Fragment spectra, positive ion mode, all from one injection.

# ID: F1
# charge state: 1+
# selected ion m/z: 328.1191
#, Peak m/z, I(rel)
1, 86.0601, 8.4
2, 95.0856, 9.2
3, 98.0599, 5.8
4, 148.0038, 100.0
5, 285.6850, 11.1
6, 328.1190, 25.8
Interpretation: C13H23NNaO5S+; most likely C13H23NO5S as [M+Na]+. No structure assigned. Retention 181 s.
Fragment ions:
  m/z 86.0601 C4H8NO+
  m/z 95.0856 C7H11+
  m/z 98.0599 C5H8NO+
  m/z 328.1190 precursor

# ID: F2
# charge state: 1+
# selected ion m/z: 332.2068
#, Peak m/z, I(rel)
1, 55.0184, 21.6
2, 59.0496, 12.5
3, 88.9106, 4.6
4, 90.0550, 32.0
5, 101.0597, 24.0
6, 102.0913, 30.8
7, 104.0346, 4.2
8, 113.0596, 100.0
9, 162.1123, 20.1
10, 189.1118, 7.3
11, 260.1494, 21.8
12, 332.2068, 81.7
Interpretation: The ion is best explained as C16H30NO6+. Retention 181 s.
Fragment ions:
  m/z 55.0184 C3H3O+
  m/z 59.0496 C3H7O+
  m/z 90.0550 C3H8NO2+
  m/z 101.0597 C5H9O2+
  m/z 102.0913 C5H12NO+
  m/z 104.0346 C3H6NO3+
  m/z 113.0596 C6H9O2+
  m/z 162.1123 C7H16NO3+
  m/z 189.1118 C9H17O4+
  m/z 260.1494 C12H22NO5+
  m/z 332.2068 precursor

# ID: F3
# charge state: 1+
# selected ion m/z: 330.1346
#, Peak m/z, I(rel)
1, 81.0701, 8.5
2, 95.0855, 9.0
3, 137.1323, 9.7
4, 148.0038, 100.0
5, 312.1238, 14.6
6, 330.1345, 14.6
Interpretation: C13H25NNaO5S+; most likely C13H25NO5S as [M+Na]+. No structure assigned. Retention 185 s.
Fragment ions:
  m/z 81.0701 C6H9+
  m/z 95.0855 C7H11+
  m/z 137.1323 C10H17+
  m/z 312.1238 C13H23NNaO4S+
  m/z 330.1345 precursor

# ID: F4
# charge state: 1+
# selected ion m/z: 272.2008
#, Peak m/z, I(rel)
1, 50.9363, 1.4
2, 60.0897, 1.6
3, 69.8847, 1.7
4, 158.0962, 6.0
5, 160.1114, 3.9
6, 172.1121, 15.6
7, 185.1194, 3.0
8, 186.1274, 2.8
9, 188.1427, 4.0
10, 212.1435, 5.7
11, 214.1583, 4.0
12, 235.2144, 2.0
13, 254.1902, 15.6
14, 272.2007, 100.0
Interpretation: C18H26NO+; most likely C18H25NO as [M+H]+. No structure assigned. Retention 190 s.
Fragment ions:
  m/z 158.0962 C11H12N+
  m/z 160.1114 C11H14N+
  m/z 172.1121 C12H14N+
  m/z 185.1194 C13H15N+•
  m/z 186.1274 C13H16N+
  m/z 188.1427 C13H18N+
  m/z 212.1435 C15H18N+
  m/z 214.1583 C15H20N+
  m/z 254.1902 C18H24N+
  m/z 272.2007 precursor

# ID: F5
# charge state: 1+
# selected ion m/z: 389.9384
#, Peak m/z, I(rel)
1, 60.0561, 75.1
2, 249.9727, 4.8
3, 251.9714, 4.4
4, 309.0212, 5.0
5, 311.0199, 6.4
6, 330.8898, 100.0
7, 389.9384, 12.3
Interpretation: No confident match or formula. Retention 199 s.

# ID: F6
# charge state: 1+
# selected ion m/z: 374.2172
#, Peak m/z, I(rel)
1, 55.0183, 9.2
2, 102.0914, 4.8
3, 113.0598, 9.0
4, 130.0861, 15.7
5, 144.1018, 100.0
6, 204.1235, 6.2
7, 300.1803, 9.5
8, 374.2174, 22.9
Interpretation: Precursor ion composition C18H32NO7+; no structure assigned. Retention 203 s.
Fragment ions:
  m/z 55.0183 C3H3O+
  m/z 113.0598 C6H9O2+
  m/z 204.1235 C9H18NO4+
  m/z 300.1803 C15H26NO5+
  m/z 374.2174 precursor

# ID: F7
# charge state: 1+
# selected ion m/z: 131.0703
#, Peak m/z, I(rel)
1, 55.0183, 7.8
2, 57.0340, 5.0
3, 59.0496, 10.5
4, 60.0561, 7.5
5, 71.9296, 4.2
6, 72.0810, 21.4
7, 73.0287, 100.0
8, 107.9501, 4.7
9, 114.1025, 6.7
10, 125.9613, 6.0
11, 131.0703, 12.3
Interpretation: Ion formula C6H11O3+; adduct and structure open. Retention 204 s.
Fragment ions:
  m/z 55.0183 C3H3O+
  m/z 57.0340 C3H5O+
  m/z 59.0496 C3H7O+
  m/z 73.0287 C3H5O2+
  m/z 131.0703 precursor

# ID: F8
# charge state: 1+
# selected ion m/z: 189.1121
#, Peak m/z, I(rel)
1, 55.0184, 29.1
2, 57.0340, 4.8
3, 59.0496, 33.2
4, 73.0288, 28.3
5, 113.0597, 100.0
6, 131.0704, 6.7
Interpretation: Ion formula C9H17O4+; adduct and structure open. Retention 212 s.
Fragment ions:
  m/z 55.0184 C3H3O+
  m/z 57.0340 C3H5O+
  m/z 59.0496 C3H7O+
  m/z 73.0288 C3H5O2+
  m/z 113.0597 C6H9O2+
  m/z 131.0704 C6H11O3+

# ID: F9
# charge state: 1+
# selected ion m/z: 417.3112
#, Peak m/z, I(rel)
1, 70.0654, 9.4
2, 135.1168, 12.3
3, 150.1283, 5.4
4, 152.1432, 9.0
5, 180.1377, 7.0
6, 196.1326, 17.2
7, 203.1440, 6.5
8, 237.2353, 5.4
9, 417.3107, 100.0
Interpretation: Ion formula C25H41N2O3+; adduct and structure open. Retention 213 s.
Fragment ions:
  m/z 70.0654 C4H8N+
  m/z 135.1168 C10H15+
  m/z 150.1283 C10H16N+
  m/z 152.1432 C10H18N+
  m/z 180.1377 C11H18NO+
  m/z 196.1326 C11H18NO2+
  m/z 417.3107 precursor

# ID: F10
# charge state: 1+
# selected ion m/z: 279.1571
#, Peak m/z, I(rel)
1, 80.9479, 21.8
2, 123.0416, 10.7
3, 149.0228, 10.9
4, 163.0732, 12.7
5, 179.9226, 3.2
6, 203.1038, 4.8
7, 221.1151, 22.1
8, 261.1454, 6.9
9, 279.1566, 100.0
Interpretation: C14H24NaO4+; most likely C14H24O4 as [M+Na]+. No structure assigned. Retention 240 s.
Fragment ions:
  m/z 123.0416 C5H8NaO2+
  m/z 163.0732 C8H12NaO2+
  m/z 203.1038 C11H16NaO2+
  m/z 221.1151 C11H18NaO3+
  m/z 261.1454 C14H22NaO3+
  m/z 279.1566 precursor

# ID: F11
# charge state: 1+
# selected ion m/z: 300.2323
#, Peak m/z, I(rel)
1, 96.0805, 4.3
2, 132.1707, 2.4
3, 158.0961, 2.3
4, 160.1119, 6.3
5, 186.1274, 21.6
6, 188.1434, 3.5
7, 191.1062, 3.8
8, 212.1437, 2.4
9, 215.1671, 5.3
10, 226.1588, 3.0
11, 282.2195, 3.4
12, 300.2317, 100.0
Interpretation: Ion formula C20H30NO+; adduct and structure open. Retention 276 s.
Fragment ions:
  m/z 96.0805 C6H10N+
  m/z 158.0961 C11H12N+
  m/z 160.1119 C11H14N+
  m/z 186.1274 C13H16N+
  m/z 188.1434 C13H18N+
  m/z 212.1437 C15H18N+
  m/z 215.1671 C15H21N+•
  m/z 226.1588 C16H20N+
  m/z 300.2317 precursor

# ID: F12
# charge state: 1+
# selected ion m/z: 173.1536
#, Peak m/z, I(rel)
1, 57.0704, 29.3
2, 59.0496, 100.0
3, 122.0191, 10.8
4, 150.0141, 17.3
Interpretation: C10H21O2+; most likely C10H20O2 as [M+H]+. No structure assigned. Retention 277 s.
Ranked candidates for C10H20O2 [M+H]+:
  Heptanal propyleneglycol acetal, CCCCCCC1OCC(C)O1 (0.44)
  other (0.56)
Fragment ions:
  m/z 57.0704 C4H9+
  m/z 59.0496 C3H7O+

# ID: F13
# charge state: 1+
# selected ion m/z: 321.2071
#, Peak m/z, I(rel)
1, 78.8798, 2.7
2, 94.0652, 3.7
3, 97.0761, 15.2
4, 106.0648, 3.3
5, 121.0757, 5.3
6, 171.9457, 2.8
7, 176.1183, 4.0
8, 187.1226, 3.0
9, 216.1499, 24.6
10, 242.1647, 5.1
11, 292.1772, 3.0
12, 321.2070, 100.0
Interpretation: Tentative composition C20H25N4+. Retention 279 s.
Fragment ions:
  m/z 94.0652 C6H8N+
  m/z 97.0761 C5H9N2+
  m/z 106.0648 C7H8N+
  m/z 121.0757 C7H9N2+
  m/z 176.1183 C10H14N3+
  m/z 187.1226 C12H15N2+
  m/z 216.1499 C13H18N3+
  m/z 242.1647 C15H20N3+
  m/z 321.2070 precursor

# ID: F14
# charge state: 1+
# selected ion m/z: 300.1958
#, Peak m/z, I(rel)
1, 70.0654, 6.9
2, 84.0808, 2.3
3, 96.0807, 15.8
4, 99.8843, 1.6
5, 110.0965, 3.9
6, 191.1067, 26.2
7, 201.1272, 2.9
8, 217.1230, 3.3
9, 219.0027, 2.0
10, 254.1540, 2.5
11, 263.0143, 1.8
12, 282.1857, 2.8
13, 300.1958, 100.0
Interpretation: Ion formula C19H26NO2+; adduct and structure open. Retention 315 s.
Fragment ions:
  m/z 70.0654 C4H8N+
  m/z 84.0808 C5H10N+
  m/z 96.0807 C6H10N+
  m/z 110.0965 C7H12N+
  m/z 191.1067 C12H15O2+
  m/z 201.1272 C14H17O+
  m/z 217.1230 C14H17O2+
  m/z 254.1540 C17H20NO+
  m/z 282.1857 C19H24NO+
  m/z 300.1958 precursor

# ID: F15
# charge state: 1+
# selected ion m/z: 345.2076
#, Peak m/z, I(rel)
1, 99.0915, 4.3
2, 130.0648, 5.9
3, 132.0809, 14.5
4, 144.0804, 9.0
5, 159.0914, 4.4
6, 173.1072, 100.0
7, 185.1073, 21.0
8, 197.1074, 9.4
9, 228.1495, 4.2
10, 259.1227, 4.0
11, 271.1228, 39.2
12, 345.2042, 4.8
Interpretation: Ion formula C22H25N4+; adduct and structure open. Retention 324 s.
Fragment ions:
  m/z 99.0915 C5H11N2+
  m/z 130.0648 C9H8N+
  m/z 132.0809 C9H10N+
  m/z 144.0804 C10H10N+
  m/z 159.0914 C10H11N2+
  m/z 173.1072 C11H13N2+
  m/z 185.1073 C12H13N2+
  m/z 197.1074 C13H13N2+
  m/z 228.1495 C14H18N3+
  m/z 259.1227 C18H15N2+
  m/z 271.1228 C19H15N2+
  m/z 345.2042 precursor

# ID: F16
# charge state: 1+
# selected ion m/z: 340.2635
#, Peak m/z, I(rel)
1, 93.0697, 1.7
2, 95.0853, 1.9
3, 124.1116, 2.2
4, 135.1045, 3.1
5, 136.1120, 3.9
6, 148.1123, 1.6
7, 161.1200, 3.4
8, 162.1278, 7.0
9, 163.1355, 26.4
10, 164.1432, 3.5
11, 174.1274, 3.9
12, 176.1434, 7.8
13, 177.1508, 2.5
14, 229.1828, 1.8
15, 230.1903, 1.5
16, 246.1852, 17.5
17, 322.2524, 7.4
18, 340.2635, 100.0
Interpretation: C23H34NO+; most likely C23H33NO as [M+H]+. No structure assigned. Retention 324 s.
Fragment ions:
  m/z 93.0697 C7H9+
  m/z 95.0853 C7H11+
  m/z 124.1116 C8H14N+
  m/z 135.1045 C9H13N+•
  m/z 136.1120 C9H14N+
  m/z 148.1123 C10H14N+
  m/z 161.1200 C11H15N+•
  m/z 162.1278 C11H16N+
  m/z 163.1355 C11H17N+•
  m/z 164.1432 C11H18N+
  m/z 174.1274 C12H16N+
  m/z 176.1434 C12H18N+
  m/z 230.1903 C16H24N+
  m/z 246.1852 C16H24NO+
  m/z 322.2524 C23H32N+
  m/z 340.2635 precursor

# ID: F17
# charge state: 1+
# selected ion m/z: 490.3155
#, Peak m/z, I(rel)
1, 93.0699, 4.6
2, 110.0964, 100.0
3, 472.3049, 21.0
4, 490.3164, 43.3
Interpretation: Ion formula C28H44NO6+; adduct and structure open. Retention 325 s.
Fragment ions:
  m/z 93.0699 C7H9+
  m/z 110.0964 C7H12N+
  m/z 472.3049 C28H42NO5+
  m/z 490.3164 precursor

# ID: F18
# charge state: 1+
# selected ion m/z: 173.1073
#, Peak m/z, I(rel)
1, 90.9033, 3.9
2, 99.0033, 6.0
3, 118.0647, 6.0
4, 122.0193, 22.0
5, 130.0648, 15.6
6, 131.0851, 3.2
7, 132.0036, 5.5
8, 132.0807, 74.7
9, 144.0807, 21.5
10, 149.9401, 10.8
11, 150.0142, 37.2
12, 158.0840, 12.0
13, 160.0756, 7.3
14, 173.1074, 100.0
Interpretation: Ion formula C11H13N2+; adduct and structure open. Retention 327 s.
Ranked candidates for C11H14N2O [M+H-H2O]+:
  2-(1H-indol-3-yl)-1-(methylamino)ethanol, CNC(O)Cc1c[nH]c2ccccc12 (0.35)
  other (0.65)
Fragment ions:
  m/z 118.0647 C8H8N+
  m/z 130.0648 C9H8N+
  m/z 131.0851 C10H11+
  m/z 132.0807 C9H10N+
  m/z 144.0807 C10H10N+
  m/z 158.0840 C10H10N2+•
  m/z 173.1074 precursor

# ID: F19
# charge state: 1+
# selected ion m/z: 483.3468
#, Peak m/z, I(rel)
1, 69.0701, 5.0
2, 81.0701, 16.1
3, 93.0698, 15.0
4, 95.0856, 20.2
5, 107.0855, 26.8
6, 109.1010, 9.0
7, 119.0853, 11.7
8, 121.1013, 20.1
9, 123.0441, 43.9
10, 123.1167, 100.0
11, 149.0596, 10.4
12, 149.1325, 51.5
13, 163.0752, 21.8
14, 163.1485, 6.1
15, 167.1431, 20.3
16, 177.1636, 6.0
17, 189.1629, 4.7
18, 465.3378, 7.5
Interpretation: Ion formula C31H47O4+; adduct and structure open. Retention 329 s.
Fragment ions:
  m/z 69.0701 C5H9+
  m/z 81.0701 C6H9+
  m/z 93.0698 C7H9+
  m/z 95.0856 C7H11+
  m/z 107.0855 C8H11+
  m/z 109.1010 C8H13+
  m/z 119.0853 C9H11+
  m/z 121.1013 C9H13+
  m/z 123.0441 C7H7O2+
  m/z 123.1167 C9H15+
  m/z 149.0596 C9H9O2+
  m/z 149.1325 C11H17+
  m/z 163.0752 C10H11O2+
  m/z 163.1485 C12H19+
  m/z 167.1431 C11H19O+
  m/z 177.1636 C13H21+
  m/z 189.1629 C14H21+

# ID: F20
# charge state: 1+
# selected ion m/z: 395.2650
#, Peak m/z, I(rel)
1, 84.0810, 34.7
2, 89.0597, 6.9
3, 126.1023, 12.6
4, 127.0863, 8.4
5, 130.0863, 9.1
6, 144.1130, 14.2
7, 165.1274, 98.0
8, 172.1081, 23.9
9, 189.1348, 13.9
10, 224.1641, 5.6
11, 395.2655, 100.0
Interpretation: C20H35N4O4+; most likely C20H34N4O4 as [M+H]+. No structure assigned. Class: Carboxylic acids and derivatives. Retention 329 s.
Fragment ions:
  m/z 84.0810 C5H10N+
  m/z 126.1023 C6H12N3+
  m/z 127.0863 C6H11N2O+
  m/z 130.0863 C6H12NO2+
  m/z 144.1130 C6H14N3O+
  m/z 165.1274 C11H17O+
  m/z 172.1081 C7H14N3O2+
  m/z 189.1348 C7H17N4O2+
  m/z 224.1641 C13H22NO2+
  m/z 395.2655 precursor

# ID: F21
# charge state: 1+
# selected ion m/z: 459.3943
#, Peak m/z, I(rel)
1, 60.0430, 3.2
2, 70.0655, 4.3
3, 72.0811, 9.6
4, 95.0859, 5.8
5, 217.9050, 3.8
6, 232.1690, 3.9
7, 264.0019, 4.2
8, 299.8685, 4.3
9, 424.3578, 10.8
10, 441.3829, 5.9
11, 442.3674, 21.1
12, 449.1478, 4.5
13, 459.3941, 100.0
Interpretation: Ion formula C29H51N2O2+; adduct and structure open. Retention 331 s.
Fragment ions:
  m/z 70.0655 C4H8N+
  m/z 72.0811 C4H10N+
  m/z 95.0859 C7H11+
  m/z 232.1690 C15H22NO+
  m/z 424.3578 C29H46NO+
  m/z 441.3829 C29H49N2O+
  m/z 442.3674 C29H48NO2+
  m/z 459.3941 precursor

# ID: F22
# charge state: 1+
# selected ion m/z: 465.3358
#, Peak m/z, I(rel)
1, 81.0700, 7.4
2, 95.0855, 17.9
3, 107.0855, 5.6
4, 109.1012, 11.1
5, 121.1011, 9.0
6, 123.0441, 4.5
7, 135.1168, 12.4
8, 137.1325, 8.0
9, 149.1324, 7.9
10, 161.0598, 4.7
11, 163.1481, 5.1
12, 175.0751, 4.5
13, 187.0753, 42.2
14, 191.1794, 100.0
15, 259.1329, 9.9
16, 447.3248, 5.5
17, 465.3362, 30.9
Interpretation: Tentative composition C31H45O3+. Retention 336 s.
Fragment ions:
  m/z 81.0700 C6H9+
  m/z 95.0855 C7H11+
  m/z 107.0855 C8H11+
  m/z 109.1012 C8H13+
  m/z 121.1011 C9H13+
  m/z 123.0441 C7H7O2+
  m/z 135.1168 C10H15+
  m/z 137.1325 C10H17+
  m/z 149.1324 C11H17+
  m/z 161.0598 C10H9O2+
  m/z 163.1481 C12H19+
  m/z 175.0751 C11H11O2+
  m/z 187.0753 C12H11O2+
  m/z 191.1794 C14H23+
  m/z 259.1329 C16H19O3+
  m/z 447.3248 C31H43O2+
  m/z 465.3362 precursor

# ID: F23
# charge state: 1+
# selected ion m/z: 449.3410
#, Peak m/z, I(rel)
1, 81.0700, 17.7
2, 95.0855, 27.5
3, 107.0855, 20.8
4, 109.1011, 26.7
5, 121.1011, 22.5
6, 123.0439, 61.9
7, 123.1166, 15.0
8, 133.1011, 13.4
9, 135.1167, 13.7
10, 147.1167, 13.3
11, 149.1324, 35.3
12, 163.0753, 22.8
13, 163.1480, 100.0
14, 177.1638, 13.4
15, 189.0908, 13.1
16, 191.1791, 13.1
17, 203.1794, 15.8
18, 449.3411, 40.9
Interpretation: Tentative composition C31H45O2+. Class: Prenol lipids. Retention 339 s.
Fragment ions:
  m/z 81.0700 C6H9+
  m/z 95.0855 C7H11+
  m/z 107.0855 C8H11+
  m/z 109.1011 C8H13+
  m/z 121.1011 C9H13+
  m/z 123.0439 C7H7O2+
  m/z 123.1166 C9H15+
  m/z 133.1011 C10H13+
  m/z 135.1167 C10H15+
  m/z 147.1167 C11H15+
  m/z 149.1324 C11H17+
  m/z 163.0753 C10H11O2+
  m/z 163.1480 C12H19+
  m/z 177.1638 C13H21+
  m/z 189.0908 C12H13O2+
  m/z 191.1791 C14H23+
  m/z 203.1794 C15H23+
  m/z 449.3411 precursor

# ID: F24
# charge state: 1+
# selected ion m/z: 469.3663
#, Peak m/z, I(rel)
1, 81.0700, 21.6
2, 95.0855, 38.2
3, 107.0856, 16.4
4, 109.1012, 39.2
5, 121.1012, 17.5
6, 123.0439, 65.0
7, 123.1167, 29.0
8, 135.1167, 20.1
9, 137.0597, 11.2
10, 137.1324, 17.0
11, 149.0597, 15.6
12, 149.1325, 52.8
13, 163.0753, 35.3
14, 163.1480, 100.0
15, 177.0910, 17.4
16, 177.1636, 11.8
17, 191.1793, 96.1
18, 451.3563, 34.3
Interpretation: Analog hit: Allobetulin | CC1(C)CCC23CCC4(C)C(CCC5C6(C)CCC(O)C(C)(C)C6CCC54C)C2C1OC3 | [M+H-H2O]+ | delta +43.9898 | +CO2. That gives C31H49O3+. Most simply a carboxyl group added, position undetermined. The scaffold is a hypothesis. Retention 339 s.
Fragment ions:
  m/z 81.0700 C6H9+
  m/z 95.0855 C7H11+
  m/z 107.0856 C8H11+
  m/z 109.1012 C8H13+
  m/z 121.1012 C9H13+
  m/z 123.0439 C7H7O2+
  m/z 123.1167 C9H15+
  m/z 135.1167 C10H15+
  m/z 137.0597 C8H9O2+
  m/z 137.1324 C10H17+
  m/z 149.0597 C9H9O2+
  m/z 149.1325 C11H17+
  m/z 163.0753 C10H11O2+
  m/z 163.1480 C12H19+
  m/z 177.0910 C11H13O2+
  m/z 177.1636 C13H21+
  m/z 191.1793 C14H23+
  m/z 451.3563 C31H47O2+

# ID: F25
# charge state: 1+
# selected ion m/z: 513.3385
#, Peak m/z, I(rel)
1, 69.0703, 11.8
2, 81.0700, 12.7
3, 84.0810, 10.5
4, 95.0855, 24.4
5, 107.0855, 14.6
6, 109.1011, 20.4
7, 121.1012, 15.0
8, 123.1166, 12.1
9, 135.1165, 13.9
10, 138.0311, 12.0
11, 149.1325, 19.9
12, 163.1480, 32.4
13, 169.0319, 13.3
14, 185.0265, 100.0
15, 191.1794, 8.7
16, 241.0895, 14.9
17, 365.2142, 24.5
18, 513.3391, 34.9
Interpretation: Ion C30H43F2N4O+; neutral C30H42F2N4O, RDBE 11; structure open. Retention 340 s.
Fragment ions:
  m/z 69.0703 C5H9+
  m/z 81.0700 C6H9+
  m/z 84.0810 C5H10N+
  m/z 95.0855 C7H11+
  m/z 107.0855 C8H11+
  m/z 109.1011 C8H13+
  m/z 121.1012 C9H13+
  m/z 123.1166 C9H15+
  m/z 135.1165 C10H15+
  m/z 149.1325 C11H17+
  m/z 163.1480 C12H19+
  m/z 169.0319 C6H3F2N4+
  m/z 191.1794 C14H23+
  m/z 241.0895 C10H11F2N4O+
  m/z 513.3391 precursor

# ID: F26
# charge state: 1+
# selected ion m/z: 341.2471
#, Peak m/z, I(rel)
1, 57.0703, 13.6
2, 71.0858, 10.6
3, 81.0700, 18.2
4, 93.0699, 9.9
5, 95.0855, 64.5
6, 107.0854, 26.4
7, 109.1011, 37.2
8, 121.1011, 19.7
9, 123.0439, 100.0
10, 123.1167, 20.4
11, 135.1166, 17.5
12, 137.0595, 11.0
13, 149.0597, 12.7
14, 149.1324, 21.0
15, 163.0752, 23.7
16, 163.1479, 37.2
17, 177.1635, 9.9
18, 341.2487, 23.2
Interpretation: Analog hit: a known compound | CC(C)=CCCC(C)=CCCC(C)=CCC=C(C)CCc1cc(O)ccc1O | [M+H]+ | delta -42.0470 | -C3H6. Formula C23H32O2, [M+H]+. The formula is firmer than the structure. Retention 342 s.
Fragment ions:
  m/z 81.0700 C6H9+
  m/z 93.0699 C7H9+
  m/z 95.0855 C7H11+
  m/z 107.0854 C8H11+
  m/z 109.1011 C8H13+
  m/z 121.1011 C9H13+
  m/z 123.0439 C7H7O2+
  m/z 123.1167 C9H15+
  m/z 135.1166 C10H15+
  m/z 137.0595 C8H9O2+
  m/z 149.0597 C9H9O2+
  m/z 149.1324 C11H17+
  m/z 163.0752 C10H11O2+
  m/z 163.1479 C12H19+
  m/z 177.1635 C13H21+
  m/z 341.2487 precursor

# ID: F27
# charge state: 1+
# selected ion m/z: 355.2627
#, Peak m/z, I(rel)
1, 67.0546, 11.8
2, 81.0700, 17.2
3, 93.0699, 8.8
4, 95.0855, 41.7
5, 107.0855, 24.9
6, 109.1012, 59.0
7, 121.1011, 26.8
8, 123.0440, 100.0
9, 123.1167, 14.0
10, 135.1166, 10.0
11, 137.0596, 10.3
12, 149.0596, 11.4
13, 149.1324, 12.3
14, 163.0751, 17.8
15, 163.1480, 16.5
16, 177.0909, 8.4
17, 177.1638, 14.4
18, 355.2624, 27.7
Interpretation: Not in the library, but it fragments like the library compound (CC(C)=CCCC(C)=CCCC(C)=CCC=C(C)CCc1cc(O)ccc1O) offset by -28.0313 = -C2H4. Likely C24H34O2, observed as [M+H]+. The formula is firmer than the structure. Retention 343 s.
Fragment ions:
  m/z 67.0546 C5H7+
  m/z 81.0700 C6H9+
  m/z 93.0699 C7H9+
  m/z 95.0855 C7H11+
  m/z 107.0855 C8H11+
  m/z 109.1012 C8H13+
  m/z 121.1011 C9H13+
  m/z 123.0440 C7H7O2+
  m/z 123.1167 C9H15+
  m/z 135.1166 C10H15+
  m/z 137.0596 C8H9O2+
  m/z 149.0596 C9H9O2+
  m/z 149.1324 C11H17+
  m/z 163.0751 C10H11O2+
  m/z 163.1480 C12H19+
  m/z 177.0909 C11H13O2+
  m/z 177.1638 C13H21+
  m/z 355.2624 precursor

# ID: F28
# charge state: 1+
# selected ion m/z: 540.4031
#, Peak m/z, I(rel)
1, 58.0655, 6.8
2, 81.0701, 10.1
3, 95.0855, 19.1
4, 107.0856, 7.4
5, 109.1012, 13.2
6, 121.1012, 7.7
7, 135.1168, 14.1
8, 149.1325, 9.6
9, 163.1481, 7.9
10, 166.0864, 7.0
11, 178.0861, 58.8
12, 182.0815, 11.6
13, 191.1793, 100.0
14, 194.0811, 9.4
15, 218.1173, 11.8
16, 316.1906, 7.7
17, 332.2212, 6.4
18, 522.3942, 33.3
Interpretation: Formula only (level 4): ion C34H54NO4+; adduct uncertain. Retention 345 s.
Fragment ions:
  m/z 58.0655 C3H8N+
  m/z 81.0701 C6H9+
  m/z 95.0855 C7H11+
  m/z 107.0856 C8H11+
  m/z 109.1012 C8H13+
  m/z 121.1012 C9H13+
  m/z 135.1168 C10H15+
  m/z 149.1325 C11H17+
  m/z 163.1481 C12H19+
  m/z 166.0864 C9H12NO2+
  m/z 178.0861 C10H12NO2+
  m/z 182.0815 C9H12NO3+
  m/z 191.1793 C14H23+
  m/z 194.0811 C10H12NO3+
  m/z 218.1173 C13H16NO2+
  m/z 316.1906 C19H26NO3+
  m/z 332.2212 C20H30NO3+
  m/z 522.3942 C34H52NO3+

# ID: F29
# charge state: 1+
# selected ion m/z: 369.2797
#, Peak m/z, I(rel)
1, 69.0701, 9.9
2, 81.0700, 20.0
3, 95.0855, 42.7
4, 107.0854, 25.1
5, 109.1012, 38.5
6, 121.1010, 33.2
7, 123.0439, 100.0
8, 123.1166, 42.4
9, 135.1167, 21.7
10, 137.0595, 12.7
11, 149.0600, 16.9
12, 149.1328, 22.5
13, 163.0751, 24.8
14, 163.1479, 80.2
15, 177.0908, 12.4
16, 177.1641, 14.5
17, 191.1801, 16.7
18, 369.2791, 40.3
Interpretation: Tentative composition C25H37O2+. Retention 349 s.
Fragment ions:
  m/z 69.0701 C5H9+
  m/z 81.0700 C6H9+
  m/z 95.0855 C7H11+
  m/z 107.0854 C8H11+
  m/z 109.1012 C8H13+
  m/z 121.1010 C9H13+
  m/z 123.0439 C7H7O2+
  m/z 123.1166 C9H15+
  m/z 135.1167 C10H15+
  m/z 137.0595 C8H9O2+
  m/z 149.0600 C9H9O2+
  m/z 149.1328 C11H17+
  m/z 163.0751 C10H11O2+
  m/z 163.1479 C12H19+
  m/z 177.0908 C11H13O2+
  m/z 177.1641 C13H21+
  m/z 191.1801 C14H23+
  m/z 369.2791 precursor

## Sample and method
Source given for the study: environmental samples
MS platform: Q Exactive
Study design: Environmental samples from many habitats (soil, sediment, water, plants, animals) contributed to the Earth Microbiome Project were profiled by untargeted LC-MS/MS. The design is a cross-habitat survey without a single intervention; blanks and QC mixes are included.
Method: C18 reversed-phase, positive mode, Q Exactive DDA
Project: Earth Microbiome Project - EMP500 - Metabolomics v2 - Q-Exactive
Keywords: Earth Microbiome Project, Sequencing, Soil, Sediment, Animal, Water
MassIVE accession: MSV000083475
